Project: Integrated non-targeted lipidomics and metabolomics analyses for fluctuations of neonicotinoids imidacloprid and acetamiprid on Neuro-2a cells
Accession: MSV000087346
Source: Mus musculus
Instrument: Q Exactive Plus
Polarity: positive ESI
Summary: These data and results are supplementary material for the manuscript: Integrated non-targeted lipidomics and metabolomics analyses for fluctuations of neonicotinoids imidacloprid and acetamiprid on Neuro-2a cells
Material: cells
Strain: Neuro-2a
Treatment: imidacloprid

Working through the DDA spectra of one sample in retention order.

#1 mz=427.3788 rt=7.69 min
297.0640	7
281.0693	9
265.0743	10
247.0120	12
232.9964	7
229.0016	19
214.9862	5
213.0067	7
204.1313	8
203.1278	100	C10H19O4+
185.1175	5	C10H17O3+
149.0962	5	C10H13O+
139.1118	52	C9H15O+
129.0549	6	C6H9O3+
128.0710	4
123.1171	5
121.1014	20	C9H13+
111.1172	5	C8H15+
111.0445	6	C6H7O2+
101.0602	6	C5H9O2+
97.1017	5	C7H13+
95.0860	6	C7H11+
81.0705	9	C6H9+
80.9485	5
71.0863	22	C5H11+
57.0707	16	C4H9+
Interpretation: C26H51O4+; most likely C26H50O4 as [M+H]+. No structure assigned. Confidence 0.96.
Structure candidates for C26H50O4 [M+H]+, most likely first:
  Dioctyl sebacate, CCCCCCCCOC(=O)CCCCCCCCC(=O)OCCCCCCCC: 23%
  bis (2ethylhexyl) sebacate, CCCCC(CC)COC(=O)CCCCCCCCC(=O)OCC(CC)CCCC: 17%
  bis(2,2,4-trimethylpentyl) decanedioate, CC(C)CC(C)(C)COC(=O)CCCCCCCCC(=O)OCC(C)(C)CC(C)C: 6%
  bis(6-methylheptyl) decanedioate, CC(C)CCCCCOC(=O)CCCCCCCCC(=O)OCCCCCC(C)C: 5%
  bis(2-propylpentyl) decanedioate, CCCC(CCC)COC(=O)CCCCCCCCC(=O)OCC(CCC)CCC: 3%
  something else: 46%

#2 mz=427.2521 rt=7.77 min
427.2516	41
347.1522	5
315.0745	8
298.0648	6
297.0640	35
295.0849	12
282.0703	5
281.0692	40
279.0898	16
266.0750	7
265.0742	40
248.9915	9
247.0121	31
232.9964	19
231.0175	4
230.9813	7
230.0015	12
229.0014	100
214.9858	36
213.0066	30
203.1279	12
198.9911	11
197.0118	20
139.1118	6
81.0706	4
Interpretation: No annotation.

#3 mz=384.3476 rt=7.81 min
338.3417	64	C22H44NO+ (CH2O2 lost)
324.3259	41	C21H42NO+ (C2H4O2 lost)
321.3156	48	C22H41O+ (CH5NO2 lost)
303.3041	48
163.1481	35	C12H19+
156.1382	14	C9H18NO+
149.1323	39	C11H17+
142.1228	15	C8H16NO+
139.1116	20	C9H15O+
137.1325	15	C10H17+
135.1168	51	C10H15+
128.1072	21	C7H14NO+
125.1328	23	C9H17+
125.0967	24	C8H13O+
123.1171	37
121.1016	50	C9H13+
114.0915	38	C6H12NO+
111.1172	61	C8H15+
111.0809	29	C7H11O+
109.1015	58	C8H13+
107.0862	22	C8H11+
100.0762	32	C5H10NO+
98.1057	22
97.1017	100	C7H13+
97.0654	32	C6H9O+
95.0860	70	C7H11+
85.1017	26	C6H13+
83.0862	85	C6H11+
81.0706	67	C6H9+
80.9488	14
71.0863	38	C5H11+
69.0706	46	C5H9+
68.0883	25
68.0842	17
67.0550	18	C5H7+
57.0708	41	C4H9+
Interpretation: Ion formula C23H46NO3+; adduct and structure open. Confidence 0.99.

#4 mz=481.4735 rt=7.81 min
310.3100	7
299.3057	11	C18H39N2O+ (C12H22O lost)
283.2826	13
282.2789	94	C18H36NO+ (C12H25NO lost)
281.2952	21	C18H37N2+
254.2477	7	C16H32NO+
243.2432	17	C14H31N2O+
227.2200	10
226.2166	100	C14H28NO+
225.2327	23	C14H29N2+
198.1854	7	C12H24NO+
Interpretation: C30H61N2O2+; most likely C30H60N2O2 as [M+H]+. No structure assigned. Confidence 0.96.
Structure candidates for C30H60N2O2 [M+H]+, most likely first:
  CCCCCCCCCCCCCCCC(=O)NCCNC(=O)CCCCCCCCCCC (in silico): 18%
  something else: 82%

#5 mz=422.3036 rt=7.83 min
394.3005	36
253.0421	9
202.1070	8
172.1408	24
171.1380	20	C10H19O2+
151.1479	9	C11H19+
149.1329	19	C11H17+
149.0194	22
137.1327	36	C10H17+
135.1164	8	C10H15+
133.0859	11
123.1171	59
121.1014	11	C9H13+
111.1170	31	C8H15+
109.1016	82	C8H13+
107.9672	10
107.0857	8	C8H11+
99.0809	8	C6H11O+
98.1098	10
98.1037	10
97.1017	64	C7H13+
96.9222	23
95.0860	100	C7H11+
90.9772	43
89.0602	44
87.0446	9	C4H7O2+
85.1018	42	C6H13+
85.0654	18	C5H9O+
83.0860	55	C6H11+
82.9455	23
81.0705	65	C6H9+
80.9485	76
71.0863	58	C5H11+
69.0708	34	C5H9+
67.0549	11	C5H7+
57.0708	61	C4H9+
Interpretation: Ion formula C23H45KNO3+; adduct and structure open. This ion alone may not settle the call. Confidence 0.93.

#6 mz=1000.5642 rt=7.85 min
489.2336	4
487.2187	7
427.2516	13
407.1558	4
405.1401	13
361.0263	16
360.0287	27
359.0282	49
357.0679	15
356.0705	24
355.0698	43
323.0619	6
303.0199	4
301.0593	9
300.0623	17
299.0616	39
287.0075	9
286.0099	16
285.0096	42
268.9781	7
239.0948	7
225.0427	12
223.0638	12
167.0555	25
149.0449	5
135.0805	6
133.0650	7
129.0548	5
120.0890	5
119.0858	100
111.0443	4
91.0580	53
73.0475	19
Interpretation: Unknown.

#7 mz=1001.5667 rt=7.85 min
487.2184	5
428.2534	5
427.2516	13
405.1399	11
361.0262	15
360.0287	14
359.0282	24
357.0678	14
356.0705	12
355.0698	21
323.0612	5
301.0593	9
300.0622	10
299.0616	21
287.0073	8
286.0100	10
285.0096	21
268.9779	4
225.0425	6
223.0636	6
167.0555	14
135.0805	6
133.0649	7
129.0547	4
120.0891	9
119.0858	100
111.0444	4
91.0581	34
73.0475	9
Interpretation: Not annotated.

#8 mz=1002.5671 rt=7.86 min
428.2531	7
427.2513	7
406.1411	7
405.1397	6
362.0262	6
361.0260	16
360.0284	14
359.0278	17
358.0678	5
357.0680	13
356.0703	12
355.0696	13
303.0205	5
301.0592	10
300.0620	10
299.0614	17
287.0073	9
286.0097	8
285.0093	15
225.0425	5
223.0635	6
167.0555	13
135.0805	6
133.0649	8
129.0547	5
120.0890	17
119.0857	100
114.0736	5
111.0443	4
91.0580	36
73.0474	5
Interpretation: No confident match or formula.

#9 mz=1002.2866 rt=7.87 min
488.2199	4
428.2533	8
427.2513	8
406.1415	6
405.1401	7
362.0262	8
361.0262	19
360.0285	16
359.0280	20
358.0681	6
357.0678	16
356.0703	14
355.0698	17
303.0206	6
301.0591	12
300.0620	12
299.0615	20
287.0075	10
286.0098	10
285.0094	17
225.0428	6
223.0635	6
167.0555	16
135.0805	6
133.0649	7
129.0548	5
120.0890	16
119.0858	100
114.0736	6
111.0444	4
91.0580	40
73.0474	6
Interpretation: No confident match or formula.

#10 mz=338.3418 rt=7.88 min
338.3420	32	C22H44NO+ (precursor)
321.3152	22	C22H41O+ (NH3 lost)
303.3044	28	C22H39+ (H2O + NH3 lost)
177.1641	12	C13H21+ (C9H23NO lost)
163.1481	21	C12H19+ (C10H25NO lost)
156.1382	10	C9H18NO+ (C13H26 lost)
153.1275	11	C10H17O+ (C12H27N lost)
149.1326	34	C11H17+ (C11H27NO lost)
142.1227	16	C8H16NO+ (C14H28 lost)
139.1118	14	C9H15O+ (C13H29N lost)
137.1326	9	C10H17+
135.1170	57	C10H15+
128.1072	24	C7H14NO+
125.1326	17	C9H17+
125.0963	26	C8H13O+
123.1172	27
121.1014	42	C9H13+
114.0916	40	C6H12NO+
111.1171	54	C8H15+
111.0807	27	C7H11O+
109.1015	41	C8H13+
107.0858	21	C8H11+
100.0761	31	C5H10NO+
97.1017	100	C7H13+
97.0653	23	C6H9O+
95.0861	60	C7H11+
93.0704	14	C7H9+
86.0606	12	C4H8NO+
85.1018	28	C6H13+
83.0861	84	C6H11+
81.0705	43	C6H9+
71.0863	39	C5H11+
69.0706	53	C5H9+
67.0551	12	C5H7+
57.0707	42	C4H9+
55.0549	9
Interpretation: FA 22:1 amide, C22H43NO, [M+H]+ (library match).

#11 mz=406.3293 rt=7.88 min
406.3289	21	C23H45NNaO3+ (precursor)
361.3268	19
360.3237	100	C22H43NNaO+ (CH2O2 lost)
98.1058	5
Interpretation: Ion formula C23H45NNaO3+; adduct and structure open. This ion alone may not settle the call. Confidence 0.97.

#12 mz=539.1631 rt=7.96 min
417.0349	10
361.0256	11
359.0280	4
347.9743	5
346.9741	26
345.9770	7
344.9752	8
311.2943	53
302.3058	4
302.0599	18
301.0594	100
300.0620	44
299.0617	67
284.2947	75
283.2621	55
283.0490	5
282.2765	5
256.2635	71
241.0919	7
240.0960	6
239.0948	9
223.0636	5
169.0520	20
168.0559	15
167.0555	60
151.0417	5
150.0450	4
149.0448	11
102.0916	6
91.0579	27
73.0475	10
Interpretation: Unassigned.
